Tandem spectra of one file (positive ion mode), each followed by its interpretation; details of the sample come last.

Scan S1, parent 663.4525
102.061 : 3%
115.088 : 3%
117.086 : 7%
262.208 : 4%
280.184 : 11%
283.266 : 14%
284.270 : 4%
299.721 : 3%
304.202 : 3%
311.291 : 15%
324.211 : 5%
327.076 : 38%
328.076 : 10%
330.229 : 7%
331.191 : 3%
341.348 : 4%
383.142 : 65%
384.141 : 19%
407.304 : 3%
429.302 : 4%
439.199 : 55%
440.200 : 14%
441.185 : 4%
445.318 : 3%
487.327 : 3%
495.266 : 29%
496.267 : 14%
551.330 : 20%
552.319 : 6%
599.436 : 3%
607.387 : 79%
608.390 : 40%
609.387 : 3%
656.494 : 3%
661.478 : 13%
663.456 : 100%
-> Formula C42H63O4P, ion [M+H]+. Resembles Tris(2,4-di-tert-butylphenyl)phosphate (CC(C)(C)c1ccc(OP(=O)(Oc2ccc(C(C)(C)C)cc2C(C)(C)C)Oc2ccc(C(C)(C)C)cc2C(C)(C)C)c(C(C)(C)C)c1) but not peak for peak; possibly an isomer. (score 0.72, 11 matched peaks). Eluted at 33.7 min.
Annotated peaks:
- 663.456: C42H64O4P+ (precursor)
- 607.387: C38H56O4P+ loss of C4H8
- 551.330: C34H48O4P+
- 495.266: C30H40O4P+
- 439.199: C26H32O4P+
- 383.142: C22H24O4P+

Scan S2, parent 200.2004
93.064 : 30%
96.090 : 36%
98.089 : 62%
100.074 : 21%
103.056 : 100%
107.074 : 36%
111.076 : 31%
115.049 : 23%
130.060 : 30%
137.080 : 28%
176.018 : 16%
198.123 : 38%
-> No confident match or formula. Eluted at 21.0 min.

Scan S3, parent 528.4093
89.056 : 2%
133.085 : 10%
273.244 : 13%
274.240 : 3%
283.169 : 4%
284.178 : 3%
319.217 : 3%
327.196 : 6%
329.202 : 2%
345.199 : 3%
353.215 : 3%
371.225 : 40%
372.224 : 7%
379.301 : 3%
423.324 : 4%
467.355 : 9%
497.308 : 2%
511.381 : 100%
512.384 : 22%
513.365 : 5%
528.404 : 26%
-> C26H58NO9+; most likely C26H54O9 as [M+NH4]+. No structure assigned. Class: Organooxygen compounds. Confidence 0.95. Eluted at 23.4 min.
Annotated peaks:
- 528.404: C26H58NO9+ (precursor)
- 511.381: C26H55O9+ loss of NH3
- 467.355: C24H51O8+ loss of C2H7NO
- 372.224: C15H34NO9+
- 371.225: C16H35O9+
- 327.196: C14H31O8+
- 133.085: C6H13O3+
Chance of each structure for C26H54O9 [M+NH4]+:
- 48% CCCCCCCCCCOCCOCCOCCOCCOCCOCCOCCOCCO
- 5% CC(C)CCCCCCCOCCOCCOCCOCCOCCOCCOCCOCCO
- 4% CCCCCC(CCC)COCCOCCOCCOCCOCCOCCOCCOCCO
- 43% not listed

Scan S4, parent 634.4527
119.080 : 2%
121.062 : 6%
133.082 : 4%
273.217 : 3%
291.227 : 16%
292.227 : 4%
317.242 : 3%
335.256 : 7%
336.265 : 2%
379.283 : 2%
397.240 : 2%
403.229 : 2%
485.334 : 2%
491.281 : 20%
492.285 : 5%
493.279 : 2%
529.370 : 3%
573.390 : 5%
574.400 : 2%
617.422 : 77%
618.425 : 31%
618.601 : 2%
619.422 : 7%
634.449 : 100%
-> Ion formula C33H64NO10+; adduct and structure open. Confidence 0.91. Eluted at 25.3 min.
Annotated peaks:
- 634.449: C33H64NO10+ (precursor)
- 617.422: C33H61O10+ loss of NH3
- 573.390: C31H57O9+ loss of C2H7NO
- 491.281: C24H43O10+
- 335.256: C21H35O3+

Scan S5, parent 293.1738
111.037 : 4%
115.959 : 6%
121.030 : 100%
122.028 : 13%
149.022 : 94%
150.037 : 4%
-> C17H25O4+; most likely C17H24O4 as [M+H]+. No structure assigned. Class: Benzene and substituted derivatives. Confidence 0.98. Eluted at 26.3 min.
Annotated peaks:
- 149.022: C8H5O3+
- 121.030: C7H5O2+

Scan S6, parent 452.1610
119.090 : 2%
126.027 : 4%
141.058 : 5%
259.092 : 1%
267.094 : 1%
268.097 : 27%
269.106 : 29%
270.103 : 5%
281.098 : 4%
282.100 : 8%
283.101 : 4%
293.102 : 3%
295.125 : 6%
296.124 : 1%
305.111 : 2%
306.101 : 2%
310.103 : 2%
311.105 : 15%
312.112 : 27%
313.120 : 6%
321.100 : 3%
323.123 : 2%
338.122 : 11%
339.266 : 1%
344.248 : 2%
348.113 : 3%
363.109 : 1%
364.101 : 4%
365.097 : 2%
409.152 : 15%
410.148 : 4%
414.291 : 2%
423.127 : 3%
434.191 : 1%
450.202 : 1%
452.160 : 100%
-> C27H22N3O4+; most likely C27H21N3O4 as [M+H]+. No structure assigned. Class: Indoles and derivatives. Confidence 0.95. Eluted at 21.3 min.
Annotated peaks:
- 452.160: C27H22N3O4+ (precursor)
- 423.127: C26H19N2O4+ loss of CH3N
- 410.148: C25H20N3O3+ loss of C2H2O
- 409.152: C26H21N2O3+ loss of HNCO
- 363.109: C24H15N2O2+ loss of C3H7NO2
- 348.113: C23H14N3O+
- 321.100: C22H13N2O+
- 312.112: C20H14N3O+
- 310.103: C18H16NO4+
- 306.101: C21H12N3+
- 295.125: C21H15N2+
- 282.100: C19H12N3+
- 269.106: C19H13N2+
- 268.097: C16H14NO3+
- 267.094: C19H11N2+
- 259.092: C15H15O4+
Chance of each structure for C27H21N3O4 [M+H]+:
- 8% C=C1OC(n2c3ccccc3c3c4c(c5c6ccccc6[nH]c5c32)CNC4=O)CC1OC(C)=O
- 7% CC(=O)C1(O)CC2OC1(C)n1c3ccccc3c3c4c(c5c6ccccc6n2c5c31)C(=O)NC4
- 85% not listed

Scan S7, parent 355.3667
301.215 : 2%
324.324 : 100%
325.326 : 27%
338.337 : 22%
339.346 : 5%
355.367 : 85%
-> C22H47N2O+; most likely C22H46N2O as [M+H]+. No structure assigned. Confidence 0.99. Eluted at 21.6 min.
Annotated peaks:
- 355.367: C22H47N2O+ (precursor)
- 338.337: C22H44NO+ loss of NH3
- 324.324: C21H42NO+ loss of CH5N

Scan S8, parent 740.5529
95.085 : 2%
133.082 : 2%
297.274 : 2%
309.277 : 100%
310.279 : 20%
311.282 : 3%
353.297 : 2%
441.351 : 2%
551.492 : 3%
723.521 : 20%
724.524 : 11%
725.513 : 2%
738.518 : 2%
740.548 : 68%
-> C38H78NO12+; most likely C38H74O12 as [M+NH4]+. No structure assigned. Class: Fatty Acyls. Confidence 0.93. Eluted at 31.3 min.
Annotated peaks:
- 740.548: C38H78NO12+ (precursor)
- 724.524: C37H74NO12+ loss of CH4
- 723.521: C38H75O12+ loss of NH3
- 309.277: C20H37O2+
Chance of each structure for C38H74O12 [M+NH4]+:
- 19% CCCCCCCCC=CCCCCCCCC(=O)OCCOCCOCCOCCOCCOCCOCCOCCOCCOCCO (in silico)
- 81% not listed

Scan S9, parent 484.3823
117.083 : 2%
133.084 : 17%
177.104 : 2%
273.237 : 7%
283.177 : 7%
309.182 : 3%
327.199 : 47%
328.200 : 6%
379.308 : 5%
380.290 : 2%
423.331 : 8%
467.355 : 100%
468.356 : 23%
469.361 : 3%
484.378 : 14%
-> C24H54NO8+; most likely C24H50O8 as [M+NH4]+. No structure assigned. Class: Organooxygen compounds. Confidence 0.98. Eluted at 23.5 min.
Annotated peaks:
- 484.378: C24H54NO8+ (precursor)
- 467.355: C24H51O8+ loss of NH3
- 423.331: C22H47O7+ loss of C2H7NO
- 327.199: C14H31O8+
- 283.177: C12H27O7+
- 133.084: C6H13O3+
Chance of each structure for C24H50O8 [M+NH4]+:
- 49% CCCCCCCCCCOCCOCCOCCOCCOCCOCCOCCO
- 10% CC(C)CCCCCCCOCCOCCOCCOCCOCCOCCOCCO
- 41% not listed

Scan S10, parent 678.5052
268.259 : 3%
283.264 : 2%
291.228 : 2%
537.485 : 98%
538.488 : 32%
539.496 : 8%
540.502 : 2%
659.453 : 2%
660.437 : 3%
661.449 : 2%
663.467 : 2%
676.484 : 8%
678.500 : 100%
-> Level 3: PE 31:0 | C36H72NO8P | [M+H]+. Eluted at 28.3 min.
Annotated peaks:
- 678.500: C36H73NO8P+ (precursor)
- 537.485: C34H65O4+

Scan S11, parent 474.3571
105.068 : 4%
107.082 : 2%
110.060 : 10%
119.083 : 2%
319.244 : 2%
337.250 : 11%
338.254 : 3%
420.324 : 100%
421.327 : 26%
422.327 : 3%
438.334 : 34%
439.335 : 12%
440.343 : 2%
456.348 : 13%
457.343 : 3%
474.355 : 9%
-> Ion formula C29H48NO4+; adduct and structure open. Confidence 0.96. Eluted at 21.2 min.
Annotated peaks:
- 474.355: C29H48NO4+ (precursor)
- 456.348: C29H46NO3+ loss of H2O
- 438.334: C29H44NO2+ loss of 2 H2O
- 420.324: C29H42NO+ loss of 3 H2O
- 110.060: C6H8NO+

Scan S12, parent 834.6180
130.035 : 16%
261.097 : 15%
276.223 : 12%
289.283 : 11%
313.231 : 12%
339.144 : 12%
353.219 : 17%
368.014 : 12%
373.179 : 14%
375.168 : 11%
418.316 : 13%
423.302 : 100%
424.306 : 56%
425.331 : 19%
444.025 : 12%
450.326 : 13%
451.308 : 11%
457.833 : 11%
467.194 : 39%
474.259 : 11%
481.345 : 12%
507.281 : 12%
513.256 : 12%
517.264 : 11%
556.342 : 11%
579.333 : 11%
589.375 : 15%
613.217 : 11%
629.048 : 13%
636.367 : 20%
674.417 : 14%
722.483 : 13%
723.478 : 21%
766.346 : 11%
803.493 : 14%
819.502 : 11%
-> Unknown. Eluted at 27.7 min.

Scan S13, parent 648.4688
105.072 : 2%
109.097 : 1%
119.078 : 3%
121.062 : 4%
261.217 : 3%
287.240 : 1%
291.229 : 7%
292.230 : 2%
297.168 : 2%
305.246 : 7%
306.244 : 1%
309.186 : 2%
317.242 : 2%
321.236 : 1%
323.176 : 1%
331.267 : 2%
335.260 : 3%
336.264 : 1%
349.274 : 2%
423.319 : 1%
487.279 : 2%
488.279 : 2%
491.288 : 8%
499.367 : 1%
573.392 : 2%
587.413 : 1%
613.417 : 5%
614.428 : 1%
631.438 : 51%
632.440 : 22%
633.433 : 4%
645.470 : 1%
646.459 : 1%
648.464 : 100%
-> Ion formula C34H66NO10+; adduct and structure open. Confidence 0.93. Eluted at 26.6 min.
Annotated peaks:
- 631.438: C34H63O10+ loss of NH3
- 491.288: C24H43O10+
- 349.274: C22H37O3+
- 317.242: C21H33O2+
- 305.246: C20H33O2+
- 291.229: C19H31O2+
- 261.217: C18H29O+

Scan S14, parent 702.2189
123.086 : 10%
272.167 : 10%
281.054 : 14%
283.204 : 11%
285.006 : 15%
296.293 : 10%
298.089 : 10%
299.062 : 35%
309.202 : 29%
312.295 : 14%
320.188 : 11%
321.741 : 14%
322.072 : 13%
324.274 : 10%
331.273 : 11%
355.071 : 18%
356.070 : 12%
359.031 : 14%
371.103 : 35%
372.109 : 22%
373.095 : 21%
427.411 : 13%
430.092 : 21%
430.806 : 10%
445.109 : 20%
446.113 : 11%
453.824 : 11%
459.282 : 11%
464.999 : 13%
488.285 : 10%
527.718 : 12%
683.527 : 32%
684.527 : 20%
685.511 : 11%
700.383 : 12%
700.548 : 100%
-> Not annotated. Eluted at 33.5 min.

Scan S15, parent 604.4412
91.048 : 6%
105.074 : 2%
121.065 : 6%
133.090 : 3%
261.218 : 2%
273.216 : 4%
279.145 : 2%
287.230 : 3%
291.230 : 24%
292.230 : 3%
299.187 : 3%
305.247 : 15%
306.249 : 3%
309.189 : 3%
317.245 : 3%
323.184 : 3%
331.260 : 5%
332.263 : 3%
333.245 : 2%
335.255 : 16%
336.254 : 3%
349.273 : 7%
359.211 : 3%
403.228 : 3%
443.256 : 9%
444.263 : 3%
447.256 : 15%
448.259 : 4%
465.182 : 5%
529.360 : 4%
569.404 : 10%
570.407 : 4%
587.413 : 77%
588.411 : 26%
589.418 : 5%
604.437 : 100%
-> Ion formula C32H62NO9+; adduct and structure open. Confidence 0.93. Eluted at 26.7 min.
Annotated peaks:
- 604.437: C32H62NO9+ (precursor)
- 588.411: C31H58NO9+ loss of CH4
- 587.413: C32H59O9+ loss of NH3
- 569.404: C32H57O8+ loss of H2O + NH3
- 447.256: C22H39O9+
- 331.260: C22H35O2+
- 323.184: C18H27O5+
- 309.189: C14H29O7+
- 305.247: C20H33O2+
- 291.230: C19H31O2+
- 121.065: C8H9O+

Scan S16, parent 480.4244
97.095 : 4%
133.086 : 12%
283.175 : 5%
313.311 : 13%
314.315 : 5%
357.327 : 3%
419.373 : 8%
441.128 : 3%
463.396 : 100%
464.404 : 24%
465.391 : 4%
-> C26H58NO6+; most likely C26H54O6 as [M+NH4]+. No structure assigned. Confidence 0.93. Eluted at 33.1 min.
Annotated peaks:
- 463.396: C26H55O6+ loss of NH3
- 419.373: C24H51O5+ loss of C2H7NO
Chance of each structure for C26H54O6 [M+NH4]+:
- 46% 2-[2-[2-[2-(2-hexadecoxyethoxy)ethoxy]ethoxy]ethoxy]ethanol, CCCCCCCCCCCCCCCCOCCOCCOCCOCCOCCO
- 54% not listed

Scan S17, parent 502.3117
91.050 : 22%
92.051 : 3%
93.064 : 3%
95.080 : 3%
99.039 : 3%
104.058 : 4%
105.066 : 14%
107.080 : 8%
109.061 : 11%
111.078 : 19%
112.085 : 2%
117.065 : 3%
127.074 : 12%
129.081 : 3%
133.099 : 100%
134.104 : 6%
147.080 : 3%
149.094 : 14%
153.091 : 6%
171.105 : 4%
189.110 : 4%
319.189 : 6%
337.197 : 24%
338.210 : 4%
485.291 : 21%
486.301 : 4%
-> [M+NH4]+ of C29H40O6; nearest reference CCCc1ccc(C2OC(C(O)CO)C3OC(c4ccc(CCC)cc4)OC(CCC)C3O2)cc1, or a close isomer. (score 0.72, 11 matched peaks). Eluted at 27.4 min.
Annotated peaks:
- 485.291: C29H41O6+ loss of NH3
- 189.110: C9H17O4+
- 153.091: C9H13O2+
- 149.094: C10H13O+
- 147.080: C10H11O+
- 133.099: C10H13+

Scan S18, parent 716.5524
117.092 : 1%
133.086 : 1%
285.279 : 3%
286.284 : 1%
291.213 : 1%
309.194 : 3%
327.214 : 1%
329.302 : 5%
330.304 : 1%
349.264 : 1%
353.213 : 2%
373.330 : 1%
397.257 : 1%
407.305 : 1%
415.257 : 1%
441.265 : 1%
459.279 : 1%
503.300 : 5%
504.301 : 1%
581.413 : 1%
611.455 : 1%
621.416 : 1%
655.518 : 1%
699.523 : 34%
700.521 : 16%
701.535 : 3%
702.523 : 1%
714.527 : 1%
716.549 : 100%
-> Ion formula C36H78NO12+; adduct and structure open. Confidence 0.98. Eluted at 30.0 min.
Annotated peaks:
- 716.549: C36H78NO12+ (precursor)
- 700.521: C35H74NO12+ loss of CH4
- 699.523: C36H75O12+ loss of NH3
- 503.300: C22H47O12+
- 329.302: C20H41O3+
- 285.279: C18H37O2+
- 133.086: C6H13O3+
- 117.092: C6H13O2+

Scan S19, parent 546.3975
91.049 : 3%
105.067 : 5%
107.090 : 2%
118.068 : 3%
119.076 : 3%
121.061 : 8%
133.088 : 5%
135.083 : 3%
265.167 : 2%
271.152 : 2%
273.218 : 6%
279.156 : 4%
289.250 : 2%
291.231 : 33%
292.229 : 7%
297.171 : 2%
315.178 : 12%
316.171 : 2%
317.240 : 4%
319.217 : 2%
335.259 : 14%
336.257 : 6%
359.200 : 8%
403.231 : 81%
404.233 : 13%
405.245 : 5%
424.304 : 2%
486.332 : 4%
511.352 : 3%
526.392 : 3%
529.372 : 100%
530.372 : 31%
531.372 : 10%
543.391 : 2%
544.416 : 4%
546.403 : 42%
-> Ion formula C29H56NO8+; adduct and structure open. Confidence 0.92. Eluted at 25.4 min.
Annotated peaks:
- 546.403: C29H56NO8+ (precursor)
- 530.372: C28H52NO8+ loss of CH4
- 529.372: C29H53O8+ loss of NH3
- 405.245: C20H37O8+
- 403.231: C20H35O8+
- 315.178: C16H27O6+
- 292.229: C18H30NO2+
- 291.231: C19H31O2+
- 279.156: C16H23O4+
- 273.218: C19H29O+

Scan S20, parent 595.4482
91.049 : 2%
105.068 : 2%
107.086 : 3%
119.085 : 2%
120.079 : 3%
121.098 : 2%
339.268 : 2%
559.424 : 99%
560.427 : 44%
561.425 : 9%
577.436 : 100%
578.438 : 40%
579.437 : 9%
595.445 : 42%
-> C37H59N2O4+; most likely C37H58N2O4 as [M+H]+. No structure assigned. Confidence 0.90. Eluted at 21.1 min.
Annotated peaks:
- 595.445: C37H59N2O4+ (precursor)
- 577.436: C37H57N2O3+ loss of H2O
- 559.424: C37H55N2O2+ loss of 2 H2O
Chance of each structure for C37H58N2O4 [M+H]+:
- 14% CC(CCC(=O)NCCCCCNC(=O)Cc1ccccc1)C1CCC2C3CCC4CC(O)CCC4(C)C3CC(O)C12C (in silico)
- 86% not listed

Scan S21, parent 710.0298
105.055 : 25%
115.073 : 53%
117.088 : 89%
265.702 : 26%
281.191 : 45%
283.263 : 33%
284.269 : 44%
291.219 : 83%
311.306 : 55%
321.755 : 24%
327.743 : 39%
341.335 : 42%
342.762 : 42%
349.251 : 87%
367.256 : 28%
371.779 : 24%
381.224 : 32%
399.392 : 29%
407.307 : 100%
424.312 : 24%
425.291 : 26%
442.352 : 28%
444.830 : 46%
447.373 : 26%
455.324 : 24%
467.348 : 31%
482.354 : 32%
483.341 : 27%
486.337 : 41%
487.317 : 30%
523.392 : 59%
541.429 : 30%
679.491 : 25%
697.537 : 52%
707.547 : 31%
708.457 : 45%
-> Not annotated. Eluted at 32.4 min.

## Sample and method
Source: Streptomyces fradiae
Acquired on: micrOTOF-Q II
Study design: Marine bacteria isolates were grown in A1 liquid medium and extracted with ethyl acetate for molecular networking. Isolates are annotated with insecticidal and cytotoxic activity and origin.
Sample metadata: method: C18 reverse phase, ESI positive, micrOTOF-Q II; medium: A1 liquid medium; insecticidal activity class: A; extract: ethyl acetate; material: bacterial culture extract
Title: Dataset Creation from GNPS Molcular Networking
Keywords: Marine, Bacteria
